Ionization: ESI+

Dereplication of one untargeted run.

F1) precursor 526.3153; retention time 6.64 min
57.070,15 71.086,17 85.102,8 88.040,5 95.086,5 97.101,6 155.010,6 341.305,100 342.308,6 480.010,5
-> The ion is C24H49NO9P+. Likely class: Glycerophospholipids. Estimated probability 1.00.
Fragment ions: 57.070 C4H9+ | 71.086 C5H11+ | 85.102 C6H13+ | 88.040 C3H6NO2+ | 95.086 C7H11+ | 97.101 C7H13+ | 155.010 C3H8O5P+ | 341.305 C21H41O3+

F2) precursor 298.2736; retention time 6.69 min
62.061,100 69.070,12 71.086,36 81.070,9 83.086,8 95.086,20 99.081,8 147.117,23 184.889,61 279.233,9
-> N-acylethanolamine; NAE 16:1; C18H35NO2; [M+H]+. Double-bond position and branching are not determined.
Fragment ions: 62.061 C2H8NO+ | 69.070 C5H9+ | 71.086 C5H11+ | 81.070 C6H9+ | 83.086 C6H11+ | 95.086 C7H11+ | 99.081 C6H11O+ | 147.117 C11H15+

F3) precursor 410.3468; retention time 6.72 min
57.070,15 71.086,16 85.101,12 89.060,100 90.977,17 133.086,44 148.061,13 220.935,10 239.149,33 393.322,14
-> C21H48NO6+; most likely C21H44O6 as [M+NH4]+. No structure assigned. Likely class: Organooxygen compounds. Estimated probability 0.97.
Chance of each structure for C21H44O6 [M+NH4]+: 2-[2-[2-[2-(2-undecoxyethoxy)ethoxy]ethoxy]ethoxy]ethanol, CCCCCCCCCCCOCCOCCOCCOCCOCCO, p=0.56 | CC(C)CCCCCCCCOCCOCCOCCOCCOCCO, p=0.06 | CCCCCCCC(C)CCOCCOCCOCCOCCOCCO, p=0.05 | CCC(C)CCCCCCCOCCOCCOCCOCCOCCO, p=0.05 | something else, p=0.28
Fragment ions: 57.070 C4H9+ | 71.086 C5H11+ | 85.101 C6H13+ | 239.149 C10H23O6+ | 393.322 C21H45O6+

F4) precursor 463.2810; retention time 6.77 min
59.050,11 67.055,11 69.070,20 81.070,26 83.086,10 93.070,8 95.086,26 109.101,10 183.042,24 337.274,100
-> C23H44O7P+; most likely C23H43O7P as [M+H]+. No structure assigned. Likely class: Glycerophospholipids. Estimated probability 0.97.
Chance of each structure for C23H43O7P [M+H]+: CCCCCC=CCC=CCCCCCCCC(=O)OCC(O)COP(=O)(O)OCC, p=0.50 | CCCCCC=CCC=CCCCCCCCC(=O)OC(CO)COP(=O)(O)OCC (in silico), p=0.03 | something else, p=0.47
Fragment ions: 59.050 C3H7O+ | 67.055 C5H7+ | 69.070 C5H9+ | 81.070 C6H9+ | 83.086 C6H11+ | 93.070 C7H9+ | 95.086 C7H11+ | 109.101 C8H13+ | 183.042 C5H12O5P+ | 337.274 C21H37O3+

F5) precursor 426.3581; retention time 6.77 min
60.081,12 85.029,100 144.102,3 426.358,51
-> Fragments are those of a acylcarnitine. Mass fits CAR 18:1, C25H47NO4, as [M+H]+.
Fragment ions: 60.081 C3H10N+ | 85.029 C4H5O2+ | 426.358 C25H48NO4+ (precursor)
